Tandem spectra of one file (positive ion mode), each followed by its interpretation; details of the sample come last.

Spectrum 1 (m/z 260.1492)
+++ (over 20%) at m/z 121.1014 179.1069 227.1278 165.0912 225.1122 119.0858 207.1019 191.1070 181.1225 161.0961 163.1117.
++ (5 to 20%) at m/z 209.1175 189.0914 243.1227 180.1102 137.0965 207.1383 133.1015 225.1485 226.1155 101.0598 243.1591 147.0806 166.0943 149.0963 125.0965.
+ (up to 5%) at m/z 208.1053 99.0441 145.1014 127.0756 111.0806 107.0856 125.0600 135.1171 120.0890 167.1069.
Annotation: Ion formula C12H22NO5+; adduct and structure open. (p = 1.00). It comes off at 160 s.
Peak formulas, by exact mass: 99.0441 C5H7O2+ | 101.0598 C5H9O2+ | 119.0858 C9H11+ | 121.1014 C9H13+ | 125.0965 C8H13O+ | 133.1015 C10H13+ | 137.0965 C9H13O+ | 147.0806 C10H11O+ | 149.0963 C10H13O+ | 161.0961 C11H13O+ (CH9NO4 lost) | 163.1117 C11H15O+ (CH7NO4 lost) | 165.0912 C10H13O2+ (C2H9NO3 lost) | 179.1069 C11H15O2+ (CH7NO3 lost) | 181.1225 C11H17O2+ (CH5NO3 lost) | 189.0914 C12H13O2+ (H9NO3 lost) | 207.1019 C12H15O3+ (2 H2O + NH3 lost) | 225.1122 C12H17O4+ (H2O + NH3 lost) | 243.1227 C12H19O5+ (NH3 lost)

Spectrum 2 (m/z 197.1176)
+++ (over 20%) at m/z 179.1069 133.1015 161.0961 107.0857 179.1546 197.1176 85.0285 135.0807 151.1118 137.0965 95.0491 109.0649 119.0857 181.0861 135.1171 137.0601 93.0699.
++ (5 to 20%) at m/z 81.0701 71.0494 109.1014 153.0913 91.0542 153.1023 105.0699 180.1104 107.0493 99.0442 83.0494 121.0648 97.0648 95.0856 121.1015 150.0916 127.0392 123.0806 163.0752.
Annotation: Precursor ion composition C11H17O3+; no structure assigned. It comes off at 162 s.
Peak formulas, by exact mass: 71.0494 C4H7O+ | 81.0701 C6H9+ | 83.0494 C5H7O+ | 85.0285 C4H5O2+ | 91.0542 C7H7+ | 93.0699 C7H9+ | 95.0491 C6H7O+ | 95.0856 C7H11+ | 97.0648 C6H9O+ | 99.0442 C5H7O2+ (C6H10O lost) | 105.0699 C8H9+ (C3H8O3 lost) | 107.0493 C7H7O+ (C4H10O2 lost) | 107.0857 C8H11+ (C3H6O3 lost) | 109.0649 C7H9O+ (C4H8O2 lost) | 109.1014 C8H13+ (C3H4O3 lost) | 119.0857 C9H11+ (C2H6O3 lost) | 121.0648 C8H9O+ (C3H8O2 lost) | 121.1015 C9H13+ (C2H4O3 lost) | 123.0806 C8H11O+ (C3H6O2 lost) | 127.0392 C6H7O3+ (C5H10 lost) | 133.1015 C10H13+ (CH2O2 + H2O lost) | 135.0807 C9H11O+ (C2H6O2 lost) | 135.1171 C10H15+ (CH2O3 lost) | 137.0601 C8H9O2+ (C3H8O lost) | 137.0965 C9H13O+ (C2H4O2 lost) | 151.1118 C10H15O+ (CH2O2 lost) | 153.0913 C9H13O2+ (C2H4O lost) | 161.0961 C11H13O+ (2 H2O lost) | 163.0752 C10H11O2+ (CH6O lost) | 179.1069 C11H15O2+ (H2O lost) | 181.0861 C10H13O3+ (CH4 lost) | 197.1176 precursor

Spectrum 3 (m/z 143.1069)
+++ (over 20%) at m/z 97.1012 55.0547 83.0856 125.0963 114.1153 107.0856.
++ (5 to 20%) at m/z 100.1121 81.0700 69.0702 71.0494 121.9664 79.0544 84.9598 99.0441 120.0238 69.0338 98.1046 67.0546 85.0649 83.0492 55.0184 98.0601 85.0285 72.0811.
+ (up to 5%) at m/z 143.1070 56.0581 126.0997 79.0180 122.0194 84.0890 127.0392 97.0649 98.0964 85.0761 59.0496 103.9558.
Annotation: Likely formula C8H14O2 ([M+H]+, ion C8H15O2+). (p = 0.91). It comes off at 161 s.
Peak formulas, by exact mass: 55.0184 C3H3O+ (C5H12O lost) | 55.0547 C4H7+ (C4H8O2 lost) | 67.0546 C5H7+ (C3H8O2 lost) | 69.0338 C4H5O+ (C4H10O lost) | 69.0702 C5H9+ (C3H6O2 lost) | 71.0494 C4H7O+ (C4H8O lost) | 79.0544 C6H7+ (C2H8O2 lost) | 81.0700 C6H9+ (C2H6O2 lost) | 83.0492 C5H7O+ (C3H8O lost) | 83.0856 C6H11+ (C2H4O2 lost) | 85.0285 C4H5O2+ (C4H10 lost) | 85.0649 C5H9O+ (C3H6O lost) | 97.1012 C7H13+ (CH2O2 lost) | 99.0441 C5H7O2+ (C3H8 lost) | 107.0856 C8H11+ (2 H2O lost) | 125.0963 C8H13O+ (H2O lost) | 143.1070 precursor

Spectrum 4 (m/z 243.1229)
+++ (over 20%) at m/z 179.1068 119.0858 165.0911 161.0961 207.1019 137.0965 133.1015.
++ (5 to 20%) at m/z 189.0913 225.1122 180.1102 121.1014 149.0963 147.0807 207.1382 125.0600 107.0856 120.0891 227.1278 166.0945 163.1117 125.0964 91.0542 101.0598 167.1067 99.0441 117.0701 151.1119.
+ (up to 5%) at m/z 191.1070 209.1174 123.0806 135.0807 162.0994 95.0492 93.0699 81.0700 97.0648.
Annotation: Likely formula C12H18O5 ([M+H]+, ion C12H19O5+). (p = 0.96). It comes off at 160 s.
Peak formulas, by exact mass: 91.0542 C7H7+ | 95.0492 C6H7O+ | 99.0441 C5H7O2+ | 101.0598 C5H9O2+ | 107.0856 C8H11+ | 117.0701 C9H9+ | 119.0858 C9H11+ | 121.1014 C9H13+ | 123.0806 C8H11O+ | 125.0600 C7H9O2+ | 125.0964 C8H13O+ | 133.1015 C10H13+ | 135.0807 C9H11O+ | 137.0965 C9H13O+ | 147.0807 C10H11O+ (C2H8O4 lost) | 149.0963 C10H13O+ (C2H6O4 lost) | 151.1119 C10H15O+ (C2H4O4 lost) | 161.0961 C11H13O+ (CH6O4 lost) | 163.1117 C11H15O+ (CH4O4 lost) | 165.0911 C10H13O2+ (C2H6O3 lost) | 167.1067 C10H15O2+ (C2H4O3 lost) | 179.1068 C11H15O2+ (CH2O2 + H2O lost) | 189.0913 C12H13O2+ (3 H2O lost) | 207.1019 C12H15O3+ (2 H2O lost) | 225.1122 C12H17O4+ (H2O lost)

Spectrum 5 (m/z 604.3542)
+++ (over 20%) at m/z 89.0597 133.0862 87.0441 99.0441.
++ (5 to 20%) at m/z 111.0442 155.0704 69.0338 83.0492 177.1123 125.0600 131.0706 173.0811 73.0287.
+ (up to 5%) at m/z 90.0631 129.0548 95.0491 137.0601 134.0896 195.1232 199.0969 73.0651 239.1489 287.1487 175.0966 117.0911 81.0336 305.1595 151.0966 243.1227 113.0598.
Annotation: Likely formula C26H50O14 ([M+NH4]+, ion C26H54NO14+). (p = 0.96). It comes off at 162 s.
Peak formulas, by exact mass: 69.0338 C4H5O+ | 73.0287 C3H5O2+ | 83.0492 C5H7O+ | 87.0441 C4H7O2+ | 89.0597 C4H9O2+ | 99.0441 C5H7O2+ | 111.0442 C6H7O2+ | 125.0600 C7H9O2+ | 129.0548 C6H9O3+ | 131.0706 C6H11O3+ | 133.0862 C6H13O3+ | 155.0704 C8H11O3+ | 173.0811 C8H13O4+ | 177.1123 C8H17O4+

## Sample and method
Organism or sample type: Homo sapiens
Acquired on: Q Exactive
Study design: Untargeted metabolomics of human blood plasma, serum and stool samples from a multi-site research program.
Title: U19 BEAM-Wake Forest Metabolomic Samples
